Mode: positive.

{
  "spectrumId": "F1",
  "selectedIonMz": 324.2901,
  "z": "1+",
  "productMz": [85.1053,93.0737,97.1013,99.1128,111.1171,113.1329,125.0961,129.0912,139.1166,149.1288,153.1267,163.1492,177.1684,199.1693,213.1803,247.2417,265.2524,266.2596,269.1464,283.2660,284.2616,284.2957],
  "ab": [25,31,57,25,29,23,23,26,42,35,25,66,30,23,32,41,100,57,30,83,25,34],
  "annotation": ["","","C7H13+","","C8H15+","C8H17+","C8H13O+","C7H13O2+","","","C10H17O+","C12H19+","","C12H23O2+","","C18H31+ loss of C2H7NO2","C18H33O+ loss of C2H5NO","","","C18H35O2+ loss of C2H3N","",""]
}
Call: Composition C20H38NO2+; not identified further. Estimated probability 0.92. Elutes at 478 s.

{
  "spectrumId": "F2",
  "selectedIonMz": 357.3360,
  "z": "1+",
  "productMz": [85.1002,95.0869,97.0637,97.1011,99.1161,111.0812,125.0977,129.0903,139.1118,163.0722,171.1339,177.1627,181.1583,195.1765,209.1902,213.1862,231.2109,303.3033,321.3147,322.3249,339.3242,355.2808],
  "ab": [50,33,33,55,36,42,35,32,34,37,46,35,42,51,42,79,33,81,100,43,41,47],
  "annotation": ["C6H13+","C7H11+","C6H9O+","C7H13+","C7H15+","C7H11O+","C8H13O+","C7H13O2+","C9H15O+","","","C13H21+","C12H21O+","","","C13H25O2+","","C22H39+ loss of 3 H2O","C22H41O+ loss of 2 H2O","","C22H43O2+ loss of H2O",""]
}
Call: Ion C22H45O3+, likely [M+H]+ of C22H44O3; structure open. Likely class: Fatty Acyls. Estimated probability 0.94. Elutes at 465 s.

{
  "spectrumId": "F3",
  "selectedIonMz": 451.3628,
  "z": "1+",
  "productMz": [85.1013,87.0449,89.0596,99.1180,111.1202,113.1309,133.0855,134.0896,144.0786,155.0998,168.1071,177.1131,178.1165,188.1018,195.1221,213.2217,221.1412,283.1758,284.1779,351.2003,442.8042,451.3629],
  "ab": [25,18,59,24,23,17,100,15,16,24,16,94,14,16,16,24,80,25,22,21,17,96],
  "annotation": ["C6H13+","C4H7O2+","","C7H15+","","","","","","","","","","","C8H19O5+","C14H29O+","","C12H27O7+","","","","C24H51O7+ precursor"]
}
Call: Ion C24H51O7+, likely [M+H]+ of C24H50O7; structure open. Likely class: Organooxygen compounds. Estimated probability 0.92. Elutes at 393 s.
Ranked candidates for C24H50O7 [M+H]+: Hexaethylene glycol monododecyl ether, CCCCCCCCCCCCOCCOCCOCCOCCOCCOCCO (0.46); something else (0.54)

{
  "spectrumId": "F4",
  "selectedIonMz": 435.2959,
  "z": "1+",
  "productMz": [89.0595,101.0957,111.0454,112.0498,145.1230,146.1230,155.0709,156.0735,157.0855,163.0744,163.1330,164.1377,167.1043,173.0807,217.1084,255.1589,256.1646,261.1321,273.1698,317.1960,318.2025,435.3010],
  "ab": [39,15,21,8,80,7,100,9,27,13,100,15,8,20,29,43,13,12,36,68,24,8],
  "annotation": ["C4H9O2+","C6H13O+","C6H7O2+","","C8H17O2+","","C8H11O3+","","C8H13O3+","","C8H19O3+","","","C8H13O4+","C10H17O5+","","","C12H21O6+","C14H25O5+","C16H29O6+","",""]
}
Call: C22H42O8, [M+H]+: Bis[2-(2-butoxyethoxy)ethyl] hexandioate or an isomer (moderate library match). CCCCOCCOCCOC(=O)CCCCC(=O)OCCOCCOCCCC. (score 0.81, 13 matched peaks). Elutes at 368 s.

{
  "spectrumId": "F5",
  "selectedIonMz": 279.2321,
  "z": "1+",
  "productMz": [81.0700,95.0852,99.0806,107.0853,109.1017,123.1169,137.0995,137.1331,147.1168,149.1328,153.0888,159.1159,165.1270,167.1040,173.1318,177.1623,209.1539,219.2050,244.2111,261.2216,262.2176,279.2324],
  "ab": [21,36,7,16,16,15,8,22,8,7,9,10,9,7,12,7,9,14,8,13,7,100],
  "annotation": ["C6H9+","C7H11+","C6H11O+","C8H11+","C8H13+","C9H15+","","C10H17+","C11H15+","C11H17+","","","C11H17O+","","","C13H21+","C13H21O2+ loss of C5H10","","","C18H29O+ loss of H2O","","C18H31O2+ precursor"]
}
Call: Composition C18H31O2+; not identified further. Likely class: Fatty Acyls. Estimated probability 1.00. Elutes at 361 s.

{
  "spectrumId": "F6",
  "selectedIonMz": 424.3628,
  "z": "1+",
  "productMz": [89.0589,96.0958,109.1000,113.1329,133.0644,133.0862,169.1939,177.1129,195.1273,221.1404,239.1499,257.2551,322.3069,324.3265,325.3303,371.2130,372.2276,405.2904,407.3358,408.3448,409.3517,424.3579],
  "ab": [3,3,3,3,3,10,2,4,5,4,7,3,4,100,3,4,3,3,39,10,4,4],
  "annotation": ["","","","","","","","","","","C10H23O6+","","","C21H42NO+","","","","","C22H47O6+ loss of NH3","","",""]
}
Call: Composition C22H50NO6+; not identified further. Likely class: Organooxygen compounds. Estimated probability 1.00. Elutes at 393 s.

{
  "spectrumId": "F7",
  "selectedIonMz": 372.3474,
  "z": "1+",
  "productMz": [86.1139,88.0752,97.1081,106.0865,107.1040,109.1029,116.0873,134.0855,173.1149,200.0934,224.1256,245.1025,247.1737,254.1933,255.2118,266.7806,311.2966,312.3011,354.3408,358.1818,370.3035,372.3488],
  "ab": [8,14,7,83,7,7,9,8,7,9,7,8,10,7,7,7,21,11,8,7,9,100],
  "annotation": ["","C4H10NO+","","C4H12NO2+","","","","","","","","","","","","","C20H39O2+ loss of C2H7NO","","","","","C22H46NO3+ precursor"]
}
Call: Composition C22H46NO3+; not identified further. Likely class: Fatty Acyls. Estimated probability 0.96. Elutes at 445 s.
Ranked candidates for C22H45NO3 [M+H]+: N,N-bis(2-hydroxyethyl)octadecanamide, CCCCCCCCCCCCCCCCCC(=O)N(CCO)CCO (0.20); 2-(2-hydroxyethylamino)ethyl octadecanoate, CCCCCCCCCCCCCCCCCC(=O)OCCNCCO (0.04); something else (0.76)

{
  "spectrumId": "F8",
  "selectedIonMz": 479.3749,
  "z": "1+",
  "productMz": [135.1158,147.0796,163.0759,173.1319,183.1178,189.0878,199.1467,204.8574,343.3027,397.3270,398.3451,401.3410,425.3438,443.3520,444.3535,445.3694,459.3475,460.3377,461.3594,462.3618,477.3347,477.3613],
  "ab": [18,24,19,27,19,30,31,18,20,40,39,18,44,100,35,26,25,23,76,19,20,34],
  "annotation": ["C10H15+","C10H11O+","C10H11O2+","C13H17+","C14H15+","","C15H19+","","C24H39O+","","","C27H45O2+ loss of C2H6O3","C29H45O2+ loss of 3 H2O","C29H47O3+ loss of 2 H2O","","","","","C29H49O4+ loss of H2O","","",""]
}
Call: Composition C29H51O5+; not identified further. Estimated probability 0.95. Elutes at 449 s.

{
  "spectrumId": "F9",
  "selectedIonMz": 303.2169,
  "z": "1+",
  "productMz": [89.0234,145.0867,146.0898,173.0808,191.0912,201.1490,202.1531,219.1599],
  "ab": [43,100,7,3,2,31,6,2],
  "annotation": ["C3H5O3+","C7H13O3+","","","","C11H21O3+","",""]
}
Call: Ion C16H31O5+, likely [M+H]+ of C16H30O5; structure open. Likely class: Fatty Acyls. Estimated probability 0.99. Elutes at 409 s.
Ranked candidates for C16H30O5 [M+H]+: dibutyl 2-butoxybutanedioate, CCCCOC(=O)CC(OCCCC)C(=O)OCCCC (0.50); bis(2-methylpropyl) 2-(2-methylpropoxy)butanedioate, CC(C)COC(=O)CC(OCC(C)C)C(=O)OCC(C)C (0.15); something else (0.35)

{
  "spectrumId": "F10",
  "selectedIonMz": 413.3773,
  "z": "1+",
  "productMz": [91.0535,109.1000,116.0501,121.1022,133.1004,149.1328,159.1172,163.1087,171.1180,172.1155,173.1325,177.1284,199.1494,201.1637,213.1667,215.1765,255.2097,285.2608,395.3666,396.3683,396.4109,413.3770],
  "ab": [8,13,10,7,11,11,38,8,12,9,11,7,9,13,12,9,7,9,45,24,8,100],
  "annotation": ["C7H7+","C8H13+","","C9H13+","C10H13+","C11H17+","C12H15+","","C13H15+","","C13H17+","C12H17O+","C15H19+","C15H21+","","","C19H27+","","C29H47+ loss of H2O","","","C29H49O+ precursor"]
}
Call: Composition C29H49O+; not identified further. Likely class: Steroids and steroid derivatives. Estimated probability 0.99. Elutes at 480 s.
Ranked candidates for C29H48O [M+H]+: C=CCC(C)CCCC(C)C1CCC2C3=C(CCC21C)C1(C)CCC(O)CC1CC3 (0.10); something else (0.90)

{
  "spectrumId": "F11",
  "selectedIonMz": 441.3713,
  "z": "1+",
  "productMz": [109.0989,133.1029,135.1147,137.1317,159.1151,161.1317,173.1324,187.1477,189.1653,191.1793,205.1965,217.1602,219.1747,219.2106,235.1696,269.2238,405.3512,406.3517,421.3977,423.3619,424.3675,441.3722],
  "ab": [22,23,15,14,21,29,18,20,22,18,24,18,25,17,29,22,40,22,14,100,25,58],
  "annotation": ["","","","C10H17+","","C12H17+","C13H17+","C14H19+","C14H21+","C14H23+","C15H25+","C15H21O+","C15H23O+","C16H27+","C15H23O2+","","C30H45+ loss of 2 H2O","","","C30H47O+ loss of H2O","","C30H49O2+ precursor"]
}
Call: Ion C30H49O2+, likely [M+H]+ of C30H48O2; structure open. Estimated probability 0.93. Elutes at 461 s.

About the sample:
Species: Homo sapiens
MS platform: maXis (Bruker Daltonics maXis series)
Preparation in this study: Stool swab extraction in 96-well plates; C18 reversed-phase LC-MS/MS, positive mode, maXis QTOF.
Material: human stool
Project: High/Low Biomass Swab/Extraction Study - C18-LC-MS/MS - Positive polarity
